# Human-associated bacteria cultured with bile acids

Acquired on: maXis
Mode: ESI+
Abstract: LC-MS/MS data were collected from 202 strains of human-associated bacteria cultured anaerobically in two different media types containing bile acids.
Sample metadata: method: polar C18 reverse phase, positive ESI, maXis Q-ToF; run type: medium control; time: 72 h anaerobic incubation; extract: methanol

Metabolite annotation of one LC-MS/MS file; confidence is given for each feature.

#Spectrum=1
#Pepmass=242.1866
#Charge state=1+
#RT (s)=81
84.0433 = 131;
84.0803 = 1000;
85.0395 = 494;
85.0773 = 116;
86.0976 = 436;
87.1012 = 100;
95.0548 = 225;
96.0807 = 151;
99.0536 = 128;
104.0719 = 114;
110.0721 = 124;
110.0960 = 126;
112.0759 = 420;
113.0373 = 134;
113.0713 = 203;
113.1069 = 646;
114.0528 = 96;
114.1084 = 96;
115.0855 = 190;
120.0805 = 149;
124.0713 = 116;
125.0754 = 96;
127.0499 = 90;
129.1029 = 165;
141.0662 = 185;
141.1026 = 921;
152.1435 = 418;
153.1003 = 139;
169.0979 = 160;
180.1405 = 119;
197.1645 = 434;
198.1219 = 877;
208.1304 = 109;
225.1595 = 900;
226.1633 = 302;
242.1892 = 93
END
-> Tentative composition C12H24N3O2+. (p = 0.69).
Fragment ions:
m/z 84.0803 C5H10N+ loss of C7H14N2O2
m/z 85.0395 C3H5N2O+ loss of C9H19NO
m/z 96.0807 C6H10N+ loss of C6H14N2O2
m/z 110.0721 C5H8N3+ loss of C7H16O2
m/z 110.0960 C7H12N+ loss of C5H12N2O2
m/z 112.0759 C6H10NO+ loss of C6H14N2O
m/z 113.0713 C5H9N2O+ loss of C7H15NO
m/z 113.1069 C6H13N2+ loss of C6H11NO2
m/z 120.0805 C8H10N+ loss of C4H14N2O2
m/z 127.0499 C5H7N2O2+ loss of C7H17N
m/z 129.1029 C6H13N2O+ loss of C6H11NO
m/z 141.0662 C6H9N2O2+ loss of C6H15N
m/z 141.1026 C7H13N2O+ loss of C5H11NO
m/z 152.1435 C10H18N+ loss of C2H6N2O2
m/z 169.0979 C8H13N2O2+ loss of C4H11N
m/z 197.1645 C11H21N2O+ loss of CH3NO
m/z 225.1595 C12H21N2O2+ loss of NH3
Ranked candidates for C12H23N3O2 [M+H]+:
32% 3-(4-aminobutyl)-6-(2-methylpropyl)piperazine-2,5-dione, CC(C)CC1NC(=O)C(CCCCN)NC1=O
5% 3-(4-aminobutyl)-6-[(2S)-butan-2-yl]piperazine-2,5-dione, CCC(C)C1NC(=O)C(CCCCN)NC1=O (in silico)
63% none of these

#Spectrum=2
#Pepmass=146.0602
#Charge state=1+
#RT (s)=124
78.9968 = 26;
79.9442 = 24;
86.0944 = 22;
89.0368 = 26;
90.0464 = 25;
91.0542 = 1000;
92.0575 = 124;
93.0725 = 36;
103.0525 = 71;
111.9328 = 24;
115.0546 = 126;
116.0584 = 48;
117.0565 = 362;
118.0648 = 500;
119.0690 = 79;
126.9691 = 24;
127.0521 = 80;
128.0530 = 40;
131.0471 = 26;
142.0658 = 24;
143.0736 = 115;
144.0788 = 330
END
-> Composition C9H8NO+; not identified further. Possibly formed in the source. (p = 1.00).
Fragment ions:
m/z 91.0542 C7H7+ loss of C2HNO
m/z 117.0565 C8H7N+•
m/z 118.0648 C8H8N+ loss of CO

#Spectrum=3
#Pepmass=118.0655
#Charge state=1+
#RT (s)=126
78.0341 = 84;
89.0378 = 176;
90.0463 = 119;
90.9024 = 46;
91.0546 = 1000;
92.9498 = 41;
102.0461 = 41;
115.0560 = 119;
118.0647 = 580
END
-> Composition C8H8N+; not identified further. (p = 1.00).
Fragment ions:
m/z 78.0341 C5H4N+ loss of C3H4
m/z 89.0378 C7H5+ loss of CH3N
m/z 90.0463 C7H6+•
m/z 91.0546 C7H7+ loss of HCN
m/z 118.0647 precursor

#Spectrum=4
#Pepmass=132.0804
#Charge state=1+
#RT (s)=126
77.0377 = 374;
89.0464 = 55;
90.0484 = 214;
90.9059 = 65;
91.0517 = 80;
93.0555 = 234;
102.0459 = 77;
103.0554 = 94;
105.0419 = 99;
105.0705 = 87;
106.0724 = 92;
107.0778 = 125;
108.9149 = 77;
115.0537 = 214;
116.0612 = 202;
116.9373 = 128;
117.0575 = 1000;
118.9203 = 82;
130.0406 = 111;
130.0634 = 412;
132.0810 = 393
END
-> Composition C9H10N+; not identified further. (p = 0.92).
Fragment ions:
m/z 77.0377 C6H5+ loss of C3H5N
m/z 105.0705 C8H9+ loss of HCN
m/z 115.0537 C9H7+ loss of NH3
m/z 116.0612 C9H8+•
m/z 117.0575 C8H7N+•
m/z 132.0810 precursor

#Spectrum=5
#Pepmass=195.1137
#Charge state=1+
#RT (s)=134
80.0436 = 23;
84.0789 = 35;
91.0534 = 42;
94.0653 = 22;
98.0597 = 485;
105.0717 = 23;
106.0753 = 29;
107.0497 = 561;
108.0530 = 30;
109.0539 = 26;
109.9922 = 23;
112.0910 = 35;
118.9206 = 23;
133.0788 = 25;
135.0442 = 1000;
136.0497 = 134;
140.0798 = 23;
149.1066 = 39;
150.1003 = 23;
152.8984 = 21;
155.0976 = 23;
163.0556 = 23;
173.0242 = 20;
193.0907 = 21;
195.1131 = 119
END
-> Composition C10H15N2O2+; not identified further. (p = 1.00).
Fragment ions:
m/z 91.0534 C7H7+ loss of C3H8N2O2
m/z 98.0597 C5H8NO+ loss of C5H7NO
m/z 107.0497 C7H7O+ loss of C3H8N2O
m/z 135.0442 C8H7O2+ loss of C2H8N2
m/z 195.1131 precursor
Ranked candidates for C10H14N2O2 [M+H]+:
47% O=C1C2CCCN2C(=O)C2CCCN12
5% C=CCC1NC(=O)C2CCCN2C1=O
4% 3,6-bis(prop-2-enyl)piperazine-2,5-dione, C=CCC1NC(=O)C(CC=C)NC1=O
44% none of these

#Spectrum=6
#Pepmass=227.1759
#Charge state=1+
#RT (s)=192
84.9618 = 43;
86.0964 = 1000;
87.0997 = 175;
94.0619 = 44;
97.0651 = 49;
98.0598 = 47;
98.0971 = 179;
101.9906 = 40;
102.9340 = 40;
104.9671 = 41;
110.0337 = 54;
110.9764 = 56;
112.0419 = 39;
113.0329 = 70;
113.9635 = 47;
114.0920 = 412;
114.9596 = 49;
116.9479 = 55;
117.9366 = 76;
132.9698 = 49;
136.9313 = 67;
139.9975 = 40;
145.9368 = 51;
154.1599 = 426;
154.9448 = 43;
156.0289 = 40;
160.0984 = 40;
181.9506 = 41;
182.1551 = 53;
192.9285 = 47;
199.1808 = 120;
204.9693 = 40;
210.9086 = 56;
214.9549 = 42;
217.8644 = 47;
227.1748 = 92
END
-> Composition C12H23N2O2+; not identified further. (p = 0.99).
Fragment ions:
m/z 86.0964 C5H12N+ loss of C7H11NO2
m/z 97.0651 C6H9O+ loss of C6H14N2O
m/z 98.0598 C5H8NO+ loss of C7H15NO
m/z 98.0971 C6H12N+ loss of C6H11NO2
m/z 114.0920 C6H12NO+ loss of C6H11NO
m/z 154.1599 C10H20N+ loss of C2H3NO2
m/z 199.1808 C11H23N2O+ loss of CO
m/z 227.1748 precursor
Ranked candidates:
28% Leucylleucine, CC(C)CC(N)C(=O)NC(CC(C)C)C(=O)O as [M+H-H2O]+
14% Cyclo(L-leucyl-leucyl), CC(C)CC1NC(=O)C(CC(C)C)NC1=O as [M+H]+
6% Cyclo-(Leu-Ile), CCC(C)C1N=C(O)C(CC(C)C)N=C1O as [M+H]+
52% none of these

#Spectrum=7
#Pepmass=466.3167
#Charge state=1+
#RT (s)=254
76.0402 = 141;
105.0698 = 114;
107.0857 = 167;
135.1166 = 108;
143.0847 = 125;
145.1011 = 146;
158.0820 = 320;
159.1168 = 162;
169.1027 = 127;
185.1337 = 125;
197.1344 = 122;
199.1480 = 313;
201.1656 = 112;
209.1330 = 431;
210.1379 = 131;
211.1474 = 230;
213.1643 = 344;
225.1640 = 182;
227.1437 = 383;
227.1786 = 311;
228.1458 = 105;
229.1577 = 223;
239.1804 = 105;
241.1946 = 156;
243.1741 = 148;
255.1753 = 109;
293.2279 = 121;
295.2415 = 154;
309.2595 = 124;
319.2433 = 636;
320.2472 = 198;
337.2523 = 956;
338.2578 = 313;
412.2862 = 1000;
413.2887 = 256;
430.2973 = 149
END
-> C26H43NO6, [M+H]+: glycocholic acid or an isomer (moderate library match). C1(O)CCC2(C)C(C1)CC(O)C1C2CC(O)C2(C)C(C(C)CCC(=O)NCC(=O)O)CCC12.
Fragment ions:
m/z 76.0402 C2H6NO2+
m/z 105.0698 C8H9+
m/z 107.0857 C8H11+
m/z 135.1166 C10H15+
m/z 143.0847 C11H11+
m/z 145.1011 C11H13+
m/z 158.0820 C7H12NO3+
m/z 159.1168 C12H15+
m/z 199.1480 C15H19+
m/z 209.1330 C16H17+
m/z 211.1474 C16H19+
m/z 213.1643 C16H21+
m/z 225.1640 C17H21+
m/z 227.1437 C16H19O+
m/z 227.1786 C17H23+
m/z 229.1577 C16H21O+
m/z 241.1946 C18H25+
m/z 255.1753 C18H23O+
m/z 319.2433 C24H31+ loss of C2H13NO6
m/z 337.2523 C24H33O+ loss of C2H11NO5
m/z 412.2862 C26H38NO3+ loss of 3 H2O

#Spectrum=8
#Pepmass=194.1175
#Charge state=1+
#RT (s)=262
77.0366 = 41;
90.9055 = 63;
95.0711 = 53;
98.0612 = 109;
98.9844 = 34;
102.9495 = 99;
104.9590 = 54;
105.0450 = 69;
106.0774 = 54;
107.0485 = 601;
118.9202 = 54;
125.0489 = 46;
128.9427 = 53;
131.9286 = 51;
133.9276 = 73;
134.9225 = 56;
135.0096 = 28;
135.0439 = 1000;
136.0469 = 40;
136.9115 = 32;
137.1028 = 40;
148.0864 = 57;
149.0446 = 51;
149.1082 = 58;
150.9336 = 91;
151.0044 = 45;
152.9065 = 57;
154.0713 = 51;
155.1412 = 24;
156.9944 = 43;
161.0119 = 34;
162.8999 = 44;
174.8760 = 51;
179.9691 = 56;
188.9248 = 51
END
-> Composition C11H16NO2+; not identified further. (p = 1.00).
Fragment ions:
m/z 107.0485 C7H7O+ loss of C4H9NO
m/z 135.0439 C8H7O2+ loss of C3H9N

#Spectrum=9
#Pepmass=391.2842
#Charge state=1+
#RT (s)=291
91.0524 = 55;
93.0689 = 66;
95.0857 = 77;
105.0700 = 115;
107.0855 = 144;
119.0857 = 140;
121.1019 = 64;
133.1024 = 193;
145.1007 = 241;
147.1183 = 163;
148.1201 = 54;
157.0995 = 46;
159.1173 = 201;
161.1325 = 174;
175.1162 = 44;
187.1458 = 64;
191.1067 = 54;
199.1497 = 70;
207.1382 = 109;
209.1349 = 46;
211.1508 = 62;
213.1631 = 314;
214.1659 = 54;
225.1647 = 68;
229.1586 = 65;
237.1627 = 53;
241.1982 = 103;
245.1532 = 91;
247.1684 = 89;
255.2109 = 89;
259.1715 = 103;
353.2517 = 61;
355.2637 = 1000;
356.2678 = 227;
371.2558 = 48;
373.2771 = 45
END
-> Composition C24H39O4+; not identified further. (p = 1.00).
Fragment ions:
m/z 93.0689 C7H9+
m/z 95.0857 C7H11+
m/z 105.0700 C8H9+
m/z 107.0855 C8H11+
m/z 119.0857 C9H11+
m/z 121.1019 C9H13+
m/z 145.1007 C11H13+
m/z 159.1173 C12H15+
m/z 161.1325 C12H17+
m/z 191.1067 C12H15O2+
m/z 207.1382 C13H19O2+ loss of C11H20O2
m/z 213.1631 C16H21+ loss of C8H18O4
m/z 229.1586 C16H21O+ loss of C8H18O3
m/z 245.1532 C16H21O2+ loss of C8H18O2
m/z 247.1684 C16H23O2+ loss of C8H16O2
m/z 255.2109 C19H27+ loss of C5H12O4
m/z 355.2637 C24H35O2+ loss of 2 H2O

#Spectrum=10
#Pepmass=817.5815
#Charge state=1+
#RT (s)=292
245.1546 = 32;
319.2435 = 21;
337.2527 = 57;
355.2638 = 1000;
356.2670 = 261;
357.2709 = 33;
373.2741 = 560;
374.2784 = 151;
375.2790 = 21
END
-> Composition C48H81O10+; not identified further. (p = 1.00).
Fragment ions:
m/z 337.2527 C24H33O+
m/z 355.2638 C24H35O2+
m/z 373.2741 C24H37O3+
Ranked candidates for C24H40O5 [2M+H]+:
30% cholic acid, CC(CCC(=O)O)C1CCC2C3C(O)CC4CC(O)CCC4(C)C3CC(O)C12C
70% none of these

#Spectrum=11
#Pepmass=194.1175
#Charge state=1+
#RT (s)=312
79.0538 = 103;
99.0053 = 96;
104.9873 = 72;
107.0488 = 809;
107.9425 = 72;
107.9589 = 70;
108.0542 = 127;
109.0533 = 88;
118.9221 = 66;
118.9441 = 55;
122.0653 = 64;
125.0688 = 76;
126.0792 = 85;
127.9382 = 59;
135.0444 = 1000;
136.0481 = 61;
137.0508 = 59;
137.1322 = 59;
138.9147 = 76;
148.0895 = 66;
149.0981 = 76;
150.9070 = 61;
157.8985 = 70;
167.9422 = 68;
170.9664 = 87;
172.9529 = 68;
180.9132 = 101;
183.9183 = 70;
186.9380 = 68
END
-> Composition C11H16NO2+; not identified further. (p = 1.00).
Fragment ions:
m/z 79.0538 C6H7+ loss of C5H9NO2
m/z 107.0488 C7H7O+ loss of C4H9NO
m/z 135.0444 C8H7O2+ loss of C3H9N

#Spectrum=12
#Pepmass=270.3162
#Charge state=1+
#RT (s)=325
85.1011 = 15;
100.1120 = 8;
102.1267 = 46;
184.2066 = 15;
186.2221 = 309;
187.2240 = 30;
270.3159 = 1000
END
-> Composition C18H40N+; not identified further. (p = 1.00).
Fragment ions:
m/z 85.1011 C6H13+ loss of C12H27N
m/z 184.2066 C12H26N+ loss of C6H14
m/z 186.2221 C12H28N+ loss of C6H12
m/z 270.3159 precursor

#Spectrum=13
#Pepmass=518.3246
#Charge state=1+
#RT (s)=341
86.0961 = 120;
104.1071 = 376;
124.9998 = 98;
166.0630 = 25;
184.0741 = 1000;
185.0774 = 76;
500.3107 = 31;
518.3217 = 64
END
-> Level 3: LPC 18:3 | C26H48NO7P | [M+H]+.
Fragment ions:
m/z 86.0961 C5H12N+
m/z 104.1071 C5H14NO+
m/z 124.9998 C2H6O4P+
m/z 184.0741 C5H15NO4P+
m/z 518.3217 precursor

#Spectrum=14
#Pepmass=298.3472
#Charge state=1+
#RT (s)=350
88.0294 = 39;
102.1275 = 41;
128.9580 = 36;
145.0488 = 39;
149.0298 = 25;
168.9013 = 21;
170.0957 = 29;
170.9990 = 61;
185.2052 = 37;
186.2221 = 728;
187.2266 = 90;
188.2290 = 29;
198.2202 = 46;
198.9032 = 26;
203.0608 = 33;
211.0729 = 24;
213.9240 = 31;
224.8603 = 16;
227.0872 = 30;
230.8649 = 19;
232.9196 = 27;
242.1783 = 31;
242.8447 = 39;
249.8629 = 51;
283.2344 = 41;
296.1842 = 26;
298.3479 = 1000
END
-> Composition C20H44N+; not identified further. Class: Organonitrogen compounds. (p = 0.95).
Fragment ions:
m/z 102.1275 C6H16N+ loss of C14H28
m/z 186.2221 C12H28N+ loss of C8H16
m/z 298.3479 precursor

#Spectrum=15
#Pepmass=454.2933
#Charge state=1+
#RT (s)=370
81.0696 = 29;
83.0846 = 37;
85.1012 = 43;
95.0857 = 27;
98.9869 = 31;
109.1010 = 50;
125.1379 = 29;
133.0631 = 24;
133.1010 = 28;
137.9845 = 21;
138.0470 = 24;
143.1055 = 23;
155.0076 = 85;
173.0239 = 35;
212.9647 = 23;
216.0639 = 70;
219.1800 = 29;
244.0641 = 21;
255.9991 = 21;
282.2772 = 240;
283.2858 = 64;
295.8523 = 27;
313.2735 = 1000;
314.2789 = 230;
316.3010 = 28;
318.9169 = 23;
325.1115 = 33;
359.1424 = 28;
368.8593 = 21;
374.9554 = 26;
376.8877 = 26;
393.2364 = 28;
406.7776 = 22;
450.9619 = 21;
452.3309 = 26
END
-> LPE 16:0, C21H44NO7P, [M+H]+; lysophosphatidylethanolamine by its class-specific fragments.
Fragment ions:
m/z 85.1012 C6H13+
m/z 109.1010 C8H13+
m/z 216.0639 C5H15NO6P+
m/z 313.2735 C19H37O3+ loss of C2H8NO4P

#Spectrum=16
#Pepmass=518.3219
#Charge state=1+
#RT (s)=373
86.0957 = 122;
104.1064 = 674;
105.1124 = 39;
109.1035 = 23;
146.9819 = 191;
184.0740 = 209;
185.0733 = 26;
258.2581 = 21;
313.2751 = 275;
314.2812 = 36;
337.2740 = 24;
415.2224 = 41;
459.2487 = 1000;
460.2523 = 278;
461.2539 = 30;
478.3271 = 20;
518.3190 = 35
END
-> [M+Na]+ of C24H50NO7P. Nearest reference: LPC 16:0; the fit is partial.
Fragment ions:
m/z 86.0957 C5H12N+
m/z 104.1064 C5H14NO+
m/z 146.9819 C2H5NaO4P+
m/z 415.2224 C19H37NaO6P+ loss of C5H13NO
m/z 459.2487 C21H41NaO7P+ loss of C3H9N
m/z 518.3190 precursor

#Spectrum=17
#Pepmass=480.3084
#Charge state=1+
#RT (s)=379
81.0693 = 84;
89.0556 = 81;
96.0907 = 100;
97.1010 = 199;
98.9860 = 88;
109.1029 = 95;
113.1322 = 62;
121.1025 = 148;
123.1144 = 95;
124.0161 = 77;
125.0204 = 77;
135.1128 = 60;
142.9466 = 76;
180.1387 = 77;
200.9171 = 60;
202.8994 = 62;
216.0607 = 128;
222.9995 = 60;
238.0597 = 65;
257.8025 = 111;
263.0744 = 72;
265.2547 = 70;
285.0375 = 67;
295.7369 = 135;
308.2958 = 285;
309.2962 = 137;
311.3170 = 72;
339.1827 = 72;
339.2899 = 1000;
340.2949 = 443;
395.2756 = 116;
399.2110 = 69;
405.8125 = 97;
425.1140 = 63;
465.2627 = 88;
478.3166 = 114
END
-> Lipid: LPE 18:1 (C23H46NO7P, [M+H]+).
Fragment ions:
m/z 81.0693 C6H9+
m/z 97.1010 C7H13+
m/z 113.1322 C8H17+
m/z 124.0161 C2H7NO3P+
m/z 180.1387 C11H18NO+
m/z 222.9995 C6H8O7P+
m/z 308.2958 C20H38NO+ loss of C3H9O6P
m/z 339.2899 C21H39O3+ loss of C2H8NO4P

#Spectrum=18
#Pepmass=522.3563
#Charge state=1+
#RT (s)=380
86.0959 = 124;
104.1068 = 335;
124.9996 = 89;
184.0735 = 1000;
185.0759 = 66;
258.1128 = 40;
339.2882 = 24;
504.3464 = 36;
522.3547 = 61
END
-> [M+H]+ of LPC 18:1, C26H52NO7P (rule-based lipid annotation).
Fragment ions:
m/z 86.0959 C5H12N+
m/z 104.1068 C5H14NO+
m/z 124.9996 C2H6O4P+
m/z 184.0735 C5H15NO4P+
m/z 522.3547 precursor

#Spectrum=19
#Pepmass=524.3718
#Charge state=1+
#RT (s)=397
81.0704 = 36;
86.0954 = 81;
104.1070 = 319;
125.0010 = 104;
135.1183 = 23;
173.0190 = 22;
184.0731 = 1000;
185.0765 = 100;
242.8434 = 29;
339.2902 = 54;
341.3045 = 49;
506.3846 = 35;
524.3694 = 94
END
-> Lipid: LPC 18:0 (C26H54NO7P, [M+H]+).
Fragment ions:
m/z 104.1070 C5H14NO+
m/z 184.0731 C5H15NO4P+
m/z 339.2902 C21H39O3+ loss of C5H16NO4P
m/z 341.3045 C21H41O3+ loss of C5H14NO4P
m/z 524.3694 precursor

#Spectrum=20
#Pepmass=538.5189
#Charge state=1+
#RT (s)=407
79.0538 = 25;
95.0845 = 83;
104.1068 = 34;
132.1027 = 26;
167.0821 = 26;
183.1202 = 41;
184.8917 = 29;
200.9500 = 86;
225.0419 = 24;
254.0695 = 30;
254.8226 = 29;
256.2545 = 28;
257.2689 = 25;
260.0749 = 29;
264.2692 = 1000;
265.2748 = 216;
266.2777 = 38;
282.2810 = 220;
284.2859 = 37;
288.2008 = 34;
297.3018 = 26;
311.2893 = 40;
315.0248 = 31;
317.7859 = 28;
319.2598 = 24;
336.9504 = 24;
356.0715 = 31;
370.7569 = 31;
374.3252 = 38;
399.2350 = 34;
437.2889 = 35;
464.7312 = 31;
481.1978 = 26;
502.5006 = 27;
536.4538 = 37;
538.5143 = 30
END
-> Lipid: Cer 18:1;O2/16:0 (C34H67NO3, [M+H]+).
Fragment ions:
m/z 95.0845 C7H11+
m/z 264.2692 C18H34N+
m/z 538.5143 precursor

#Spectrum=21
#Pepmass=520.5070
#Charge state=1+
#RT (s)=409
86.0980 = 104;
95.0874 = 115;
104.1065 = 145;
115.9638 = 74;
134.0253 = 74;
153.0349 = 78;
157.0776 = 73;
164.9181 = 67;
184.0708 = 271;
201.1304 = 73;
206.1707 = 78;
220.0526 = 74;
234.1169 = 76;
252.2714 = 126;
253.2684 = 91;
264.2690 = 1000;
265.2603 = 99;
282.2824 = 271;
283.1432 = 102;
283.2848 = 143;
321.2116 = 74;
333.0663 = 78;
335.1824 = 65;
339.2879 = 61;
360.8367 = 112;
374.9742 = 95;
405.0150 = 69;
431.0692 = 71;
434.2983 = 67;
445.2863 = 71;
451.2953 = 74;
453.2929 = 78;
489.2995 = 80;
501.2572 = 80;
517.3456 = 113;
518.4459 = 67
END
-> Cer 18:1;O2/16:0, C34H67NO3, [M+H-H2O]+; ceramide by its class-specific fragments.
Fragment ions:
m/z 264.2690 C18H34N+
